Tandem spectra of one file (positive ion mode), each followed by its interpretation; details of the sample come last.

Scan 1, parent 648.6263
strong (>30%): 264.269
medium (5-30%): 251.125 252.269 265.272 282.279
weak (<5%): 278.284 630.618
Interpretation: Fragments: 282.279 C18H36NO+, 264.269 C18H34N+. Cer 18:1;O2/24:1, C42H81NO3, [M+H]+; ceramide by its class-specific fragments. tR 394 s.

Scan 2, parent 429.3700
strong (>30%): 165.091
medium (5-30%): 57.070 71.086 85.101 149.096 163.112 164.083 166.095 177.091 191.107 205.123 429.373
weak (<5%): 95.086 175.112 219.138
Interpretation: The ion is C29H49O2+. Class: Prenol lipids. (p = 0.98). tR 395 s.
Structure candidates for C29H48O2 [M+H]+, most likely first: Cc1c(C)c2c(c(C)c1O)CCC(C)(C=CCC(C)CCCC(C)CCCC(C)C)O2 0.26; other 0.74

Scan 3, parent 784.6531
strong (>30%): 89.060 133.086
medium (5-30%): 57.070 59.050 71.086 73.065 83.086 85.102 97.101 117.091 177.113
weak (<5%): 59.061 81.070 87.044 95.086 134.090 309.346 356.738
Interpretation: Fragments: 71.086 C5H11+, 57.070 C4H9+. Likely formula C42H86O11 ([M+NH4]+, ion C42H90NO11+). (p = 0.91). tR 397 s.
Structure candidates for C42H86O11 [M+NH4]+, most likely first: CCCCCCCCCCCCCCCCCCCCCCOCCOCCOCCOCCOCCOCCOCCOCCOCCOCCO 0.43; CCCCCCCCCCCCCCCCCCCCOCC(C)OCC(C)OCCOCCOCCOCCOCCOCCOCCOCCO (in silico) 0.03; other 0.54

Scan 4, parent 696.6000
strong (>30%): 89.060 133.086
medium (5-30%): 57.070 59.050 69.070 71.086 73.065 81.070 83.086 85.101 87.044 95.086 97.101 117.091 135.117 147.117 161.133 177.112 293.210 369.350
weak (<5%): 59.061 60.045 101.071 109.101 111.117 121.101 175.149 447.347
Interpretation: Fragment formulas: 85.101 C6H13+, 71.086 C5H11+, 59.050 C3H7O+, 57.070 C4H9+. Likely formula C38H78O9 ([M+NH4]+, ion C38H82NO9+). Class: Organooxygen compounds. (p = 0.94). tR 398 s.
Structure candidates for C38H78O9 [M+NH4]+, most likely first: CCCCCCCCCCCCCCCCCCCCCCOCCOCCOCCOCCOCCOCCOCCOCCO (in silico) 0.18; other 0.82

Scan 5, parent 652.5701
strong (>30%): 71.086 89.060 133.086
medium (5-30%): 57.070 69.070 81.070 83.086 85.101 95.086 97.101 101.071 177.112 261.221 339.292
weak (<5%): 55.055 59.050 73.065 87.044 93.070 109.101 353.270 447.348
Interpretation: Fragments: 97.101 C7H13+, 95.086 C7H11+, 85.101 C6H13+, 83.086 C6H11+, 71.086 C5H11+, 57.070 C4H9+. Likely formula C36H74O8 ([M+NH4]+, ion C36H78NO8+). Class: Organooxygen compounds. (p = 0.95). tR 398 s.
Structure candidates for C36H74O8 [M+NH4]+, most likely first: CCCCCCCCCCCCCCCCCCCCCCOCCOCCOCCOCCOCCOCCOCCO (in silico) 0.17; other 0.83

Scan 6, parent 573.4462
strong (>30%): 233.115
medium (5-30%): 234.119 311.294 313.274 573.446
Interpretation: No annotation. tR 398 s.

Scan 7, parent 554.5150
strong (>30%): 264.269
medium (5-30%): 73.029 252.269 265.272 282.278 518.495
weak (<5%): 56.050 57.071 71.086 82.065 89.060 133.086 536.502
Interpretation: Main product ions: 518.495 C34H64NO2+, 282.278 C18H36NO+, 264.269 C18H34N+, 252.269 C17H34N+. Likely formula C34H67NO4 ([M+H]+, ion C34H68NO4+). (p = 0.97). tR 399 s.

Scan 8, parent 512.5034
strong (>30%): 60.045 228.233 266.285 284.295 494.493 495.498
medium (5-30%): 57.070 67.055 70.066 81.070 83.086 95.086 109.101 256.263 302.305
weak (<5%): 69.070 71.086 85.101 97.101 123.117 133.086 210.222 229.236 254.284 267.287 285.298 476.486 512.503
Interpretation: Peaks explained: 494.493 C32H64NO2+, 284.295 C18H38NO+, 228.233 C14H30NO+, 60.045 C2H6NO+. Likely formula C32H65NO3 ([M+H]+, ion C32H66NO3+). Class: Sphingolipids. (p = 1.00). tR 401 s.

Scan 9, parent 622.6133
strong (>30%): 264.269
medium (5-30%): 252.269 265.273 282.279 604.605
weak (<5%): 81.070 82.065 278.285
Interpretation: Assigned ions: 282.279 C18H36NO+, 264.269 C18H34N+, 252.269 C17H34N+. [M+H]+ of Cer 18:1;O2/22:0, C40H79NO3 (rule-based lipid annotation). Double-bond positions are not determined. tR 402 s.

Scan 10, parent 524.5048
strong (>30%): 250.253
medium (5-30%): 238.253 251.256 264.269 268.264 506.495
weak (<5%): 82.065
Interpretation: Likely formula C33H65NO3 ([M+H]+, ion C33H66NO3+). Class: Sphingolipids. (p = 0.99). tR 402 s.

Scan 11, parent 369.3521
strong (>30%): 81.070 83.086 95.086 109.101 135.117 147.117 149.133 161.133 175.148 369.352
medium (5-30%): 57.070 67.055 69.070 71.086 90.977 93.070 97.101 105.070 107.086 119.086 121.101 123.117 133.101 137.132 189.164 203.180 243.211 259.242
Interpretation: Peaks explained: 161.133 C12H17+, 147.117 C11H15+, 135.117 C10H15+, 109.101 C8H13+, 95.086 C7H11+, 81.070 C6H9+. The ion is C27H45+. Class: Steroids and steroid derivatives. (p = 1.00). tR 403 s.

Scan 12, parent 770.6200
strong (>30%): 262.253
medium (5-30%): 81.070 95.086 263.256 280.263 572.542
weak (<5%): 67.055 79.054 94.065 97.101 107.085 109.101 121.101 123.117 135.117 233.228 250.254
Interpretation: Fragments: 262.253 C18H32N+, 81.070 C6H9+. Likely formula C44H83NO9 ([M+H]+, ion C44H84NO9+). Class: Sphingolipids. (p = 0.96). tR 407 s.

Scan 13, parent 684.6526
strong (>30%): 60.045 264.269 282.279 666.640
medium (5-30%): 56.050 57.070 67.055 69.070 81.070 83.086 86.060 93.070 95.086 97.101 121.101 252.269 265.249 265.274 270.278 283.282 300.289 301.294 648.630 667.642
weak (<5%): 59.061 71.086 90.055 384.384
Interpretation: Main product ions: 282.279 C18H36NO+, 60.045 C2H6NO+. The ion is C42H86NO5+. Class: Sphingolipids. (p = 1.00). tR 410 s.

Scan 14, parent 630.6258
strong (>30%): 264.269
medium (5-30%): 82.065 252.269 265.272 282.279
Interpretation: No annotation. tR 412 s.

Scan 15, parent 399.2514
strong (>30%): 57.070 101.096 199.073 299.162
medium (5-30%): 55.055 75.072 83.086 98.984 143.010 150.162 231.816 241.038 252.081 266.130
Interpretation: Fragments: 199.073 C6H16O5P+, 57.070 C4H9+. C18H39O7P, seen as [M+H]+; assigned to Tri(butoxyethyl)phosphate, CCCCOCCOP(=O)(OCCOCCCC)OCCOCCCC. Class: Organic phosphoric acids and derivatives. (p = 0.96). tR 415 s.
Structure candidates for C18H39O7P [M+H]+, most likely first: Tri(butoxyethyl)phosphate, CCCCOCCOP(=O)(OCCOCCCC)OCCOCCCC 0.96; other 0.04

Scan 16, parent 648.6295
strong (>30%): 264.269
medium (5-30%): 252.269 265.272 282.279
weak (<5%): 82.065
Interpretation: Fragment formulas: 282.279 C18H36NO+, 264.269 C18H34N+, 252.269 C17H34N+, 82.065 C5H8N+. Level 3: Cer 18:1;O2/24:1 | C42H81NO3 | [M+H]+. tR 416 s.

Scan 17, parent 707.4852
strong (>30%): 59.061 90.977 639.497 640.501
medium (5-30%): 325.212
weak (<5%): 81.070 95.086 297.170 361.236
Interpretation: Unassigned. tR 416 s.

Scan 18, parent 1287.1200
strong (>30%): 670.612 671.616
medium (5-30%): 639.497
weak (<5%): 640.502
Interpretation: No confident match or formula. tR 417 s.

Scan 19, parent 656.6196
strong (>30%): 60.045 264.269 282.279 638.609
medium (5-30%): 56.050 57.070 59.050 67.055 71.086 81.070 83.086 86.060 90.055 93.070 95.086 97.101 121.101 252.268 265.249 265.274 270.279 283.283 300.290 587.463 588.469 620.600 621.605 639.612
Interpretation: Main product ions: 638.609 C40H80NO4+, 282.279 C18H36NO+, 264.269 C18H34N+, 60.045 C2H6NO+. The ion is C40H82NO5+. Class: Sphingolipids. (p = 1.00). tR 417 s.

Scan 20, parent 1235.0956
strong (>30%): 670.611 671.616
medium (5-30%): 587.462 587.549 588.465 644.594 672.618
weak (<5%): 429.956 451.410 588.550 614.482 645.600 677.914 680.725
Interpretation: No annotation. tR 418 s.

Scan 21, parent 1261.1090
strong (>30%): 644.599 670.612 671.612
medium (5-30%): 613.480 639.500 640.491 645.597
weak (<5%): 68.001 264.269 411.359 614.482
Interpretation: Unassigned. tR 420 s.

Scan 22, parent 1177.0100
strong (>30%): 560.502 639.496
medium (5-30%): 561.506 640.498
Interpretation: Not annotated. tR 422 s.

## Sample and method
Species: Homo sapiens
MS platform: Q Exactive
Study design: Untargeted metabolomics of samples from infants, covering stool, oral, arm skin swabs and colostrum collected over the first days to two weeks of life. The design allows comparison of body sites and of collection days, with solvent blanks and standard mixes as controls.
Sample: method: C18 reverse phase, positive ESI, Q Exactive; extract: ethanol-water (9:1); material: feces; time: day 7
Repository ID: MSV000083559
